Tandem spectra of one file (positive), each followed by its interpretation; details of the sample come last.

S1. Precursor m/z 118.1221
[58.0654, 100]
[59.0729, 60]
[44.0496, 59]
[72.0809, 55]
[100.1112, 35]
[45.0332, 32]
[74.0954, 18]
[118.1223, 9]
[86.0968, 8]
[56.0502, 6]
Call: Level 3: C6H15NO | [M+H]+ | N,N-Diethylethanolamine or isomer | CCN(CC)CCO. Compound class: Organic nitrogen compounds / Organonitrogen compounds. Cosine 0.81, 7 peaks. Retention time: 12.0 min.
Annotated peaks: 118.1223 = C6H16NO+ precursor; 100.1112 = C6H14N+ loss of H2O; 74.0954 = C4H12N+ loss of C2H4O; 72.0809 = C4H10N+ loss of C2H6O; 58.0654 = C3H8N+ loss of C3H8O; 56.0502 = C3H6N+ loss of C3H10O; 45.0332 = C2H5O+ loss of C4H11N; 44.0496 = C2H6N+ loss of C4H10O

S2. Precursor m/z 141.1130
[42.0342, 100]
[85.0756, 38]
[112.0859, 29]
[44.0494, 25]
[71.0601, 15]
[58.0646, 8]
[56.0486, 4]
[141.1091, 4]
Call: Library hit: Methenamine; C6H12N4; [M+H]+; C1N2CN3CN1CN(C2)C3. Class: Organoheterocyclic compounds / Triazinanes. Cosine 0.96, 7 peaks. Retention time: 12.1 min.
Annotated peaks: 112.0859 = C5H10N3+ loss of CH3N; 85.0756 = C4H9N2+ loss of C2H4N2; 71.0601 = C3H7N2+ loss of C3H6N2; 58.0646 = C3H8N+ loss of C3H5N3; 44.0494 = C2H6N+ loss of C4H7N3; 42.0342 = C2H4N+ loss of C4H9N3

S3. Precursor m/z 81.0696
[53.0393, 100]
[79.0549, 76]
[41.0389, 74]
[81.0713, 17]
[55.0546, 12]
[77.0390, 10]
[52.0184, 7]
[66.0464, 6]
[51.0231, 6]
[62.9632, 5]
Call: Best ion formula, uncertain: C6H9+. Estimated probability 0.73. Retention time: 12.1 min.
Annotated peaks: 55.0546 = C4H7+ loss of C2H2; 53.0393 = C4H5+ loss of C2H4; 51.0231 = C4H3+ loss of C2H6; 41.0389 = C3H5+ loss of C3H4

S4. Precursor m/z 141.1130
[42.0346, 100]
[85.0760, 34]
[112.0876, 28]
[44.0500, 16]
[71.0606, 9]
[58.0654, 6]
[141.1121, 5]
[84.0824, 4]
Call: Methenamine, C6H12N4, [M+H]+, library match (level 2). SMILES C1N2CN3CN1CN(C2)C3. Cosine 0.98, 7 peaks. Retention time: 12.1 min.
Annotated peaks: 141.1121 = C6H13N4+ precursor; 112.0876 = C5H10N3+ loss of CH3N; 85.0760 = C4H9N2+ loss of C2H4N2; 71.0606 = C3H7N2+ loss of C3H6N2; 58.0654 = C3H8N+ loss of C3H5N3; 44.0500 = C2H6N+ loss of C4H7N3; 42.0346 = C2H4N+ loss of C4H9N3

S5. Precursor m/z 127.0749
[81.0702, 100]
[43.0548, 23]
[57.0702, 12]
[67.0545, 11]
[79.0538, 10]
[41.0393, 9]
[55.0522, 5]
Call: The ion is C7H11O2+. Estimated probability 1.00. Retention time: 12.2 min.
Annotated peaks: 81.0702 = C6H9+ loss of CH2O2; 79.0538 = C6H7+ loss of CH4O2; 67.0545 = C5H7+ loss of C2H4O2; 57.0702 = C4H9+ loss of C3H2O2; 43.0548 = C3H7+ loss of C4H4O2; 41.0393 = C3H5+ loss of C4H6O2

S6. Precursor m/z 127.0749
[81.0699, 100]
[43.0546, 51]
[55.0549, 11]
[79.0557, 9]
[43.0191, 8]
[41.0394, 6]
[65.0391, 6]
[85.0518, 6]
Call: Likely formula C7H10O2 ([M+H]+, ion C7H11O2+). Estimated probability 0.91. Retention time: 12.2 min.
Annotated peaks: 81.0699 = C6H9+ loss of CH2O2; 65.0391 = C5H5+ loss of C2H6O2; 55.0549 = C4H7+ loss of C3H4O2; 43.0546 = C3H7+ loss of C4H4O2; 41.0394 = C3H5+ loss of C4H6O2

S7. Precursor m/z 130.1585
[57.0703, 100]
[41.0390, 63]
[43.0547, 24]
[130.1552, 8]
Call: The ion is C8H20N+. Estimated probability 1.00. Retention time: 12.3 min.
Annotated peaks: 57.0703 = C4H9+ loss of C4H11N; 43.0547 = C3H7+ loss of C5H13N; 41.0390 = C3H5+ loss of C5H15N

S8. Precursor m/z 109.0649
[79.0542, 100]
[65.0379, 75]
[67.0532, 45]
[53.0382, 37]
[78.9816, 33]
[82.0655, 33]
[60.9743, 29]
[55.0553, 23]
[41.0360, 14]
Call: The ion is C7H9O+. Estimated probability 0.91. Retention time: 12.3 min.
Annotated peaks: 79.0542 = C6H7+ loss of CH2O; 67.0532 = C5H7+ loss of C2H2O; 65.0379 = C5H5+ loss of C2H4O; 55.0553 = C4H7+ loss of C3H2O; 53.0382 = C4H5+ loss of C3H4O

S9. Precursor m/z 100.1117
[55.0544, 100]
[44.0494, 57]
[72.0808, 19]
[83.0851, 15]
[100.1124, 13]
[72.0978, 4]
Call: Likely formula C6H13N ([M+H]+, ion C6H14N+). Estimated probability 0.89. Retention time: 12.3 min.
Annotated peaks: 100.1124 = C6H14N+ precursor; 83.0851 = C6H11+ loss of NH3; 72.0808 = C4H10N+ loss of C2H4; 55.0544 = C4H7+ loss of C2H7N; 44.0494 = C2H6N+ loss of C4H8

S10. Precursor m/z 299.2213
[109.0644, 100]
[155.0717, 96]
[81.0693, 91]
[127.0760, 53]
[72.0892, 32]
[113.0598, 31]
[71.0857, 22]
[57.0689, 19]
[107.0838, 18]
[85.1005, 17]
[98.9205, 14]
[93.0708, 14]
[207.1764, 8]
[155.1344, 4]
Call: Likely formula C17H30O4 ([M+H]+, ion C17H31O4+). Estimated probability 0.96. Retention time: 12.3 min.
Ranked candidates for C17H30O4 [M+H]+: 2-(7-methyloctoxycarbonyl)cyclohexane-1-carboxylic acid, CC(C)CCCCCCOC(=O)C1CCCCC1C(=O)O (in silico), p=0.07; Mono-isononyl-cyclohexane-1,2-dicarboxylate, CCCCC(C)CCCOC(=O)C1CCCCC1C(=O)O, p=0.05; something else, p=0.88
Annotated peaks: 127.0760 = C7H11O2+; 113.0598 = C6H9O2+; 109.0644 = C7H9O+; 93.0708 = C7H9+; 85.1005 = C6H13+; 81.0693 = C6H9+; 71.0857 = C5H11+; 57.0689 = C4H9+

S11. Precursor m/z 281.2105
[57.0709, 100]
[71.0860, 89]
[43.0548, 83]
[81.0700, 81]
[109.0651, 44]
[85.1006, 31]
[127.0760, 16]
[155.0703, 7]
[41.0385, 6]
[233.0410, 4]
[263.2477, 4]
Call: The ion is C17H29O3+. Estimated probability 0.99. Retention time: 12.3 min.
Annotated peaks: 155.0703 = C8H11O3+; 127.0760 = C7H11O2+; 109.0651 = C7H9O+; 85.1006 = C6H13+; 81.0700 = C6H9+; 71.0860 = C5H11+; 57.0709 = C4H9+; 43.0548 = C3H7+; 41.0385 = C3H5+

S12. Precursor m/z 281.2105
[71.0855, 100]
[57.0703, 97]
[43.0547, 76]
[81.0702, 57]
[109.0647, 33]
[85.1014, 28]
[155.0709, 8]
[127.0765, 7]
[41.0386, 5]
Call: The ion is C17H29O3+. Estimated probability 0.99. Retention time: 12.4 min.
Annotated peaks: 155.0709 = C8H11O3+; 127.0765 = C7H11O2+; 109.0647 = C7H9O+; 85.1014 = C6H13+; 81.0702 = C6H9+; 71.0855 = C5H11+; 57.0703 = C4H9+; 43.0547 = C3H7+; 41.0386 = C3H5+

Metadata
Organism or sample type: Homo sapiens
MS platform: 6545 Q-TOF LC/MS
Run details: a blank or control run
Study: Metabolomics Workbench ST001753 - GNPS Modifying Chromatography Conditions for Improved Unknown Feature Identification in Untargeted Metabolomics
